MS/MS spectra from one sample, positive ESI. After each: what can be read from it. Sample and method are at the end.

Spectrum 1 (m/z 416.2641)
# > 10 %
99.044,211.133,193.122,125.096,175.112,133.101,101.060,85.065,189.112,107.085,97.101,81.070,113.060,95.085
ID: Likely formula C21H34O7 ([M+NH4]+, ion C21H38NO7+). Estimated probability 0.97. RT = 3.2 min.
Peak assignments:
211.133 C12H19O3+
193.122 C12H17O2+
189.112 C9H17O4+
175.112 C12H15O+
133.101 C10H13+
113.060 C6H9O2+
107.085 C8H11+
101.060 C5H9O2+
99.044 C5H7O2+
97.101 C7H13+
95.085 C7H11+
85.065 C5H9O+
81.070 C6H9+

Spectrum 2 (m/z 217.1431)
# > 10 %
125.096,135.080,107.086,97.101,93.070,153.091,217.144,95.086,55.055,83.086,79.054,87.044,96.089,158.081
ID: Likely formula C11H20O4 ([M+H]+, ion C11H21O4+). Estimated probability 1.00. RT = 3.1 min.
Peak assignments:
217.144 C11H21O4+ precursor
153.091 C9H13O2+ (C2H8O2 lost)
107.086 C8H11+
97.101 C7H13+
95.086 C7H11+
93.070 C7H9+
87.044 C4H7O2+
83.086 C6H11+
79.054 C6H7+
55.055 C4H7+
Structure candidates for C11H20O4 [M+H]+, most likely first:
Dimethyl azelate, COC(=O)CCCCCCCC(=O)OC (16%)
azelaic acid monoethyl ester, CCOC(=O)CCCCCCCC(=O)O (10%)
not listed (74%)

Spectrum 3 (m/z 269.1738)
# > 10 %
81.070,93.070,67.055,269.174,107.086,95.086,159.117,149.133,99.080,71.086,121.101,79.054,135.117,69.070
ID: The ion is C15H25O4+. Estimated probability 1.00. RT = 3.4 min.
Peak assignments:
269.174 C15H25O4+ precursor
159.117 C12H15+
149.133 C11H17+
135.117 C10H15+
107.086 C8H11+
99.080 C6H11O+
95.086 C7H11+
93.070 C7H9+
81.070 C6H9+
79.054 C6H7+
71.086 C5H11+
69.070 C5H9+
67.055 C5H7+

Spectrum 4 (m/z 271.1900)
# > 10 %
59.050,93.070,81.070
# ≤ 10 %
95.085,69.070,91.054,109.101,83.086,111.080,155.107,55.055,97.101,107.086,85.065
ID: Likely formula C15H26O4 ([M+H]+, ion C15H27O4+). Estimated probability 0.92. RT = 3.1 min.
Peak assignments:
155.107 C9H15O2+
111.080 C7H11O+
109.101 C8H13+
107.086 C8H11+
97.101 C7H13+
95.085 C7H11+
93.070 C7H9+
91.054 C7H7+
85.065 C5H9O+
83.086 C6H11+
81.070 C6H9+
69.070 C5H9+
59.050 C3H7O+
55.055 C4H7+

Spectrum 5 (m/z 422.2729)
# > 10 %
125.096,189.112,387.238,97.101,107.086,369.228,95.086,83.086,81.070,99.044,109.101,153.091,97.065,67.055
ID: Likely formula C20H36O8 ([M+NH4]+, ion C20H40NO8+). Estimated probability 0.98. RT = 3.1 min.
Peak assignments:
387.238 C20H35O7+ (H2O + NH3 lost)
369.228 C20H33O6+ (2 H2O + NH3 lost)
189.112 C9H17O4+
153.091 C9H13O2+
109.101 C8H13+
107.086 C8H11+
99.044 C5H7O2+
97.101 C7H13+
97.065 C6H9O+
95.086 C7H11+
83.086 C6H11+
81.070 C6H9+
67.055 C5H7+

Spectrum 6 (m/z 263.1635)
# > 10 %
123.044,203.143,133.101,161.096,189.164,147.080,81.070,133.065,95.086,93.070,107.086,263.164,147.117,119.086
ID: The ion is C16H23O3+. Estimated probability 0.99. RT = 3.1 min.
Peak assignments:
263.164 C16H23O3+ precursor
203.143 C14H19O+ (C2H4O2 lost)
189.164 C14H21+ (C2H2O3 lost)
161.096 C11H13O+
147.117 C11H15+
147.080 C10H11O+
133.101 C10H13+
133.065 C9H9O+
123.044 C7H7O2+
119.086 C9H11+
107.086 C8H11+
95.086 C7H11+
93.070 C7H9+
81.070 C6H9+

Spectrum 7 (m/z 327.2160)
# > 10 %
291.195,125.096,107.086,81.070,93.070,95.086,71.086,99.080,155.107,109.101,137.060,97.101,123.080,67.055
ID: Likely formula C18H30O5 ([M+H]+, ion C18H31O5+). Estimated probability 0.80. RT = 3.1 min.
Peak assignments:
291.195 C18H27O3+ (2 H2O lost)
155.107 C9H15O2+
137.060 C8H9O2+
109.101 C8H13+
107.086 C8H11+
99.080 C6H11O+
97.101 C7H13+
95.086 C7H11+
93.070 C7H9+
81.070 C6H9+
71.086 C5H11+
67.055 C5H7+

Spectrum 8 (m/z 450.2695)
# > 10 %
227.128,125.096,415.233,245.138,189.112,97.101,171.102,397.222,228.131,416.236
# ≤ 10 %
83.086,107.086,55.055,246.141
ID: Best ion formula, uncertain: C21H40NO9+. RT = 3.0 min.
Peak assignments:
415.233 C21H35O8+ (H2O + NH3 lost)
397.222 C21H33O7+ (2 H2O + NH3 lost)
245.138 C12H21O5+
227.128 C12H19O4+
189.112 C9H17O4+
171.102 C9H15O3+
107.086 C8H11+
97.101 C7H13+
83.086 C6H11+
55.055 C4H7+

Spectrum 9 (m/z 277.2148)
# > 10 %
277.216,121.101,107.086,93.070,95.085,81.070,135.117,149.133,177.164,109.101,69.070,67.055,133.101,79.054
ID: The ion is C18H29O2+. Estimated probability 1.00. RT = 3.3 min.
Peak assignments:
277.216 C18H29O2+ precursor
177.164 C13H21+
149.133 C11H17+
135.117 C10H15+
133.101 C10H13+
109.101 C8H13+
107.086 C8H11+
95.085 C7H11+
93.070 C7H9+
81.070 C6H9+
79.054 C6H7+
69.070 C5H9+
67.055 C5H7+

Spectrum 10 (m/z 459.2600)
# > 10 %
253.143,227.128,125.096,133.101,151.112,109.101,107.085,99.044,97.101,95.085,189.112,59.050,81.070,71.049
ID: The ion is C23H39O9+. Estimated probability 0.96. RT = 3.3 min.
Peak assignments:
253.143 C14H21O4+
227.128 C12H19O4+
189.112 C9H17O4+
151.112 C10H15O+
133.101 C10H13+
109.101 C8H13+
107.085 C8H11+
99.044 C5H7O2+
97.101 C7H13+
95.085 C7H11+
81.070 C6H9+
71.049 C4H7O+
59.050 C3H7O+

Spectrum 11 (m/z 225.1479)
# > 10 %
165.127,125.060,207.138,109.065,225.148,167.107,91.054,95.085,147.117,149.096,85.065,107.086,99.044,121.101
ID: The ion is C13H21O3+. Estimated probability 1.00. RT = 3.3 min.
Peak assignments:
225.148 C13H21O3+ precursor
207.138 C13H19O2+ (H2O lost)
167.107 C10H15O2+ (C3H6O lost)
165.127 C11H17O+ (C2H4O2 lost)
149.096 C10H13O+ (C3H8O2 lost)
147.117 C11H15+ (C2H6O3 lost)
125.060 C7H9O2+
109.065 C7H9O+
107.086 C8H11+
99.044 C5H7O2+
95.085 C7H11+
91.054 C7H7+
85.065 C5H9O+

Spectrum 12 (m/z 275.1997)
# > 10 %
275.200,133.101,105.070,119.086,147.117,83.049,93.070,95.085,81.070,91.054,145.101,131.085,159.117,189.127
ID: The ion is C18H27O2+. Class: Fatty Acyls. Estimated probability 1.00. RT = 3.1 min.
Peak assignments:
275.200 C18H27O2+ precursor
189.127 C13H17O+ (C5H10O lost)
159.117 C12H15+
147.117 C11H15+
145.101 C11H13+
133.101 C10H13+
131.085 C10H11+
119.086 C9H11+
105.070 C8H9+
95.085 C7H11+
93.070 C7H9+
91.054 C7H7+
83.049 C5H7O+
81.070 C6H9+

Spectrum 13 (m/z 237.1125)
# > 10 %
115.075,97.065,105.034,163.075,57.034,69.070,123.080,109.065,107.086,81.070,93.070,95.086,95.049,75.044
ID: Likely formula C13H16O4 ([M+H]+, ion C13H17O4+). Class: Benzene and substituted derivatives. Estimated probability 0.92. RT = 3.1 min.
Peak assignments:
163.075 C10H11O2+ (C3H6O2 lost)
115.075 C6H11O2+
109.065 C7H9O+
107.086 C8H11+
105.034 C7H5O+
97.065 C6H9O+
95.086 C7H11+
95.049 C6H7O+
93.070 C7H9+
81.070 C6H9+
75.044 C3H7O2+
69.070 C5H9+
57.034 C3H5O+

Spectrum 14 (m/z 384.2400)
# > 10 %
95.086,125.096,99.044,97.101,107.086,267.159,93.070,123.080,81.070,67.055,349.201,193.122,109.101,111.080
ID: Likely formula C20H30O6 ([M+NH4]+, ion C20H34NO6+). Estimated probability 0.92. RT = 3.0 min.
Peak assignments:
349.201 C20H29O5+ (H2O + NH3 lost)
267.159 C15H23O4+
193.122 C12H17O2+
111.080 C7H11O+
109.101 C8H13+
107.086 C8H11+
99.044 C5H7O2+
97.101 C7H13+
95.086 C7H11+
93.070 C7H9+
81.070 C6H9+
67.055 C5H7+

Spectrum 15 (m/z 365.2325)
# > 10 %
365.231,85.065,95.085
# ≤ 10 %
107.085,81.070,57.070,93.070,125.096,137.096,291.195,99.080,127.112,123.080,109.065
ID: The ion is C21H33O5+. Estimated probability 1.00. RT = 3.4 min.
Peak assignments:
365.231 C21H33O5+ precursor
291.195 C18H27O3+ (C3H6O2 lost)
137.096 C9H13O+
127.112 C8H15O+
109.065 C7H9O+
107.085 C8H11+
99.080 C6H11O+
95.085 C7H11+
93.070 C7H9+
85.065 C5H9O+
81.070 C6H9+
57.070 C4H9+

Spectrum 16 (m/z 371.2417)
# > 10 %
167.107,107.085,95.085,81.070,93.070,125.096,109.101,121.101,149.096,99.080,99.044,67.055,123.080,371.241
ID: The ion is C20H35O6+. This ion alone may not settle the call. Estimated probability 0.96. RT = 3.2 min.
Peak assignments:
371.241 C20H35O6+ precursor
167.107 C10H15O2+
149.096 C10H13O+
109.101 C8H13+
107.085 C8H11+
99.080 C6H11O+
99.044 C5H7O2+
95.085 C7H11+
93.070 C7H9+
81.070 C6H9+
67.055 C5H7+

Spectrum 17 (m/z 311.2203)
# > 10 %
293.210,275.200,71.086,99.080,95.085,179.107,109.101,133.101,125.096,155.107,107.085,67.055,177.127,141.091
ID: The ion is C18H31O4+. Estimated probability 1.00. RT = 3.2 min.
Peak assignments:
293.210 C18H29O3+ (H2O lost)
275.200 C18H27O2+ (2 H2O lost)
179.107 C11H15O2+
177.127 C12H17O+
155.107 C9H15O2+
141.091 C8H13O2+
133.101 C10H13+
109.101 C8H13+
107.085 C8H11+
99.080 C6H11O+
95.085 C7H11+
71.086 C5H11+
67.055 C5H7+

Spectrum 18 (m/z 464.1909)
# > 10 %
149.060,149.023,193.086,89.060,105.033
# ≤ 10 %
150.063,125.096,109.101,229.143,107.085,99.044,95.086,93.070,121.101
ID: Likely formula C23H26O9 ([M+NH4]+, ion C23H30NO9+). Class: Benzene and substituted derivatives. Estimated probability 0.94. RT = 3.2 min.
Peak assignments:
229.143 C12H21O4+
193.086 C11H13O3+
149.060 C9H9O2+
149.023 C8H5O3+
109.101 C8H13+
107.085 C8H11+
105.033 C7H5O+
99.044 C5H7O2+
95.086 C7H11+
93.070 C7H9+
89.060 C4H9O2+
Structure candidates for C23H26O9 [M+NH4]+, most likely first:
O=C(OCCOCCOC(=O)c1ccccc1C(=O)OCCOCCO)c1ccccc1 (in silico) (23%)
not listed (77%)

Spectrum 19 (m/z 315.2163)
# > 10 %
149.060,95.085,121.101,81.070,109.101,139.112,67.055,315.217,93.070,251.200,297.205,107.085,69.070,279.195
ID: Likely formula C17H30O5 ([M+H]+, ion C17H31O5+). Estimated probability 0.82. RT = 3.4 min.
Peak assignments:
315.217 C17H31O5+ precursor
297.205 C17H29O4+ (H2O lost)
279.195 C17H27O3+ (2 H2O lost)
251.200 C16H27O2+ (CH2O2 + H2O lost)
149.060 C9H9O2+
139.112 C9H15O+
109.101 C8H13+
107.085 C8H11+
95.085 C7H11+
93.070 C7H9+
81.070 C6H9+
69.070 C5H9+
67.055 C5H7+

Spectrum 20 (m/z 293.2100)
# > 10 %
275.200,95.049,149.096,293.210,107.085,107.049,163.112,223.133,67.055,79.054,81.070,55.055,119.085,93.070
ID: The ion is C18H29O3+. Estimated probability 1.00. RT = 3.4 min.
Peak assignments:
293.210 C18H29O3+ precursor
275.200 C18H27O2+ (H2O lost)
223.133 C13H19O3+ (C5H10 lost)
163.112 C11H15O+
149.096 C10H13O+
119.085 C9H11+
107.085 C8H11+
107.049 C7H7O+
95.049 C6H7O+
93.070 C7H9+
81.070 C6H9+
79.054 C6H7+
67.055 C5H7+
55.055 C4H7+

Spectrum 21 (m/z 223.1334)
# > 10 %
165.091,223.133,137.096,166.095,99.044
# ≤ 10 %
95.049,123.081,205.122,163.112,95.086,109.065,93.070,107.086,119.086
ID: Likely formula C13H18O3 ([M+H]+, ion C13H19O3+). Estimated probability 0.91. RT = 3.1 min.
Peak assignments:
223.133 C13H19O3+ precursor
205.122 C13H17O2+ (H2O lost)
165.091 C10H13O2+ (C3H6O lost)
137.096 C9H13O+ (C4H6O2 lost)
99.044 C5H7O2+
95.049 C6H7O+

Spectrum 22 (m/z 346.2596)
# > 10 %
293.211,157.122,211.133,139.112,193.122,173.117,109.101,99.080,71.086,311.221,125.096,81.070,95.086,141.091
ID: Likely formula C18H32O5 ([M+NH4]+, ion C18H36NO5+). Estimated probability 0.99. RT = 3.1 min.
Peak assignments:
311.221 C18H31O4+ (H2O + NH3 lost)
293.211 C18H29O3+ (2 H2O + NH3 lost)
173.117 C9H17O3+
157.122 C9H17O2+
141.091 C8H13O2+
139.112 C9H15O+
109.101 C8H13+
99.080 C6H11O+
95.086 C7H11+
81.070 C6H9+
71.086 C5H11+

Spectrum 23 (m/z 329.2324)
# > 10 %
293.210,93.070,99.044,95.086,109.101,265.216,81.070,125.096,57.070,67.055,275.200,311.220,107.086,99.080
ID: Likely formula C18H32O5 ([M+H]+, ion C18H33O5+). Estimated probability 0.90. RT = 3.4 min.
Peak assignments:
311.220 C18H31O4+ (H2O lost)
293.210 C18H29O3+ (2 H2O lost)
275.200 C18H27O2+ (3 H2O lost)
265.216 C17H29O2+ (CH2O2 + H2O lost)
109.101 C8H13+
107.086 C8H11+
99.080 C6H11O+
99.044 C5H7O2+
95.086 C7H11+
93.070 C7H9+
81.070 C6H9+
67.055 C5H7+
57.070 C4H9+

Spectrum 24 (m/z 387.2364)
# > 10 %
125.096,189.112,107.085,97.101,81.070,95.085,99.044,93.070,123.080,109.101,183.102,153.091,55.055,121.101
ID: Best ion formula, uncertain: C20H35O7+. Estimated probability 0.56. RT = 3.1 min.
Peak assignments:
189.112 C9H17O4+
183.102 C10H15O3+
153.091 C9H13O2+
109.101 C8H13+
107.085 C8H11+
99.044 C5H7O2+
97.101 C7H13+
95.085 C7H11+
93.070 C7H9+
81.070 C6H9+
55.055 C4H7+

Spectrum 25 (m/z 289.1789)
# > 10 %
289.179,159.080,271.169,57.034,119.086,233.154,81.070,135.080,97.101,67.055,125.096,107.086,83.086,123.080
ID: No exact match. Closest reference: FA 18:3;O2 ([M+H-H2O]+ 293.2111), shifted by -4.0313 (-H4). That gives C18H25O3+. The scaffold is a hypothesis. RT = 3.4 min.
Peak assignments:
289.179 C18H25O3+ precursor
271.169 C18H23O2+ (H2O lost)
159.080 C11H11O+
119.086 C9H11+
107.086 C8H11+
97.101 C7H13+
83.086 C6H11+
81.070 C6H9+
67.055 C5H7+
57.034 C3H5O+

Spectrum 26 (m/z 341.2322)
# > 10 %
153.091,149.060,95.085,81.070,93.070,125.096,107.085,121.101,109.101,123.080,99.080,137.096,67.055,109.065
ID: Likely formula C19H32O5 ([M+H]+, ion C19H33O5+). Estimated probability 0.75. RT = 3.2 min.
Peak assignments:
153.091 C9H13O2+
149.060 C9H9O2+
137.096 C9H13O+
109.101 C8H13+
109.065 C7H9O+
107.085 C8H11+
99.080 C6H11O+
95.085 C7H11+
93.070 C7H9+
81.070 C6H9+
67.055 C5H7+

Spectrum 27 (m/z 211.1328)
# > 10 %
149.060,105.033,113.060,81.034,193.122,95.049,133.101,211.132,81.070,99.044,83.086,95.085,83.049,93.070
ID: The ion is C12H19O3+. Estimated probability 1.00. RT = 3.3 min.
Peak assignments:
211.132 C12H19O3+ precursor
193.122 C12H17O2+ (H2O lost)
149.060 C9H9O2+ (C3H10O lost)
133.101 C10H13+ (C2H6O3 lost)
113.060 C6H9O2+ (C6H10O lost)
105.033 C7H5O+
99.044 C5H7O2+
95.085 C7H11+
95.049 C6H7O+
93.070 C7H9+
83.086 C6H11+
83.049 C5H7O+
81.070 C6H9+
81.034 C5H5O+

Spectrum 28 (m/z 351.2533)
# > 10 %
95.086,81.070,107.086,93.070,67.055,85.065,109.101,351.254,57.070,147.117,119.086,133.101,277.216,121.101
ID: The ion is C21H35O4+. Estimated probability 1.00. RT = 3.0 min.
Peak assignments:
351.254 C21H35O4+ precursor
277.216 C18H29O2+ (C3H6O2 lost)
147.117 C11H15+
133.101 C10H13+
119.086 C9H11+
109.101 C8H13+
107.086 C8H11+
95.086 C7H11+
93.070 C7H9+
85.065 C5H9O+
81.070 C6H9+
67.055 C5H7+
57.070 C4H9+

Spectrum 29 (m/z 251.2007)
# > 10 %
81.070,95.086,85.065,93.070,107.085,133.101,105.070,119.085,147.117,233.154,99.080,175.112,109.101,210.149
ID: The ion is C16H27O2+. Estimated probability 1.00. RT = 3.2 min.
Peak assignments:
147.117 C11H15+
133.101 C10H13+
119.085 C9H11+
109.101 C8H13+
107.085 C8H11+
105.070 C8H9+
99.080 C6H11O+
95.086 C7H11+
93.070 C7H9+
85.065 C5H9O+
81.070 C6H9+

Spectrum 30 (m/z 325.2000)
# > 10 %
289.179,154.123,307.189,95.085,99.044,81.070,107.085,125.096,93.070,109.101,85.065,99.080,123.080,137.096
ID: The ion is C18H29O5+. Estimated probability 0.98. RT = 3.1 min.
Peak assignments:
307.189 C18H27O4+ (H2O lost)
289.179 C18H25O3+ (2 H2O lost)
137.096 C9H13O+
109.101 C8H13+
107.085 C8H11+
99.080 C6H11O+
99.044 C5H7O2+
95.085 C7H11+
93.070 C7H9+
85.065 C5H9O+
81.070 C6H9+

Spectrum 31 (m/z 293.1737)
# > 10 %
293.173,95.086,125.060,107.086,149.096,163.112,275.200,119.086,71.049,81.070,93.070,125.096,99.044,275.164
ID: The ion is C17H25O4+. Estimated probability 0.99. RT = 3.0 min.
Peak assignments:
293.173 C17H25O4+ precursor
275.164 C17H23O3+ (H2O lost)
163.112 C11H15O+
149.096 C10H13O+
125.060 C7H9O2+
119.086 C9H11+
107.086 C8H11+
99.044 C5H7O2+
95.086 C7H11+
93.070 C7H9+
81.070 C6H9+
71.049 C4H7O+

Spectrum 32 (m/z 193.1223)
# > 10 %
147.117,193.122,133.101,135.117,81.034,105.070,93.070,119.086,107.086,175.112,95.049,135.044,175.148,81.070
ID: The ion is C12H17O2+. Estimated probability 1.00. RT = 3.1 min.
Peak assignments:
193.122 C12H17O2+ precursor
175.112 C12H15O+ (H2O lost)
147.117 C11H15+ (CH2O2 lost)
135.117 C10H15+ (C2H2O2 lost)
135.044 C8H7O2+ (C4H10 lost)
133.101 C10H13+ (C2H4O2 lost)
119.086 C9H11+ (C3H6O2 lost)
107.086 C8H11+ (C4H6O2 lost)
105.070 C8H9+ (C4H8O2 lost)
95.049 C6H7O+ (C6H10O lost)
93.070 C7H9+
81.070 C6H9+
81.034 C5H5O+

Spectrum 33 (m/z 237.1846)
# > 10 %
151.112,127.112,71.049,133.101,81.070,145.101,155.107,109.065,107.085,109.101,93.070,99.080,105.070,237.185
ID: The ion is C15H25O2+. Estimated probability 1.00. RT = 3.3 min.
Peak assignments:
237.185 C15H25O2+ precursor
155.107 C9H15O2+ (C6H10 lost)
151.112 C10H15O+ (C5H10O lost)
133.101 C10H13+
127.112 C8H15O+
109.101 C8H13+
109.065 C7H9O+
107.085 C8H11+
105.070 C8H9+
99.080 C6H11O+
93.070 C7H9+
81.070 C6H9+
71.049 C4H7O+

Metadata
Organism or sample type: Homo sapiens
Instrument: Q Exactive
Extract: ethanol-water (9:1)
Method: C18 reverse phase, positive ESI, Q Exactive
Time: day 4
Material: oral cavity swab
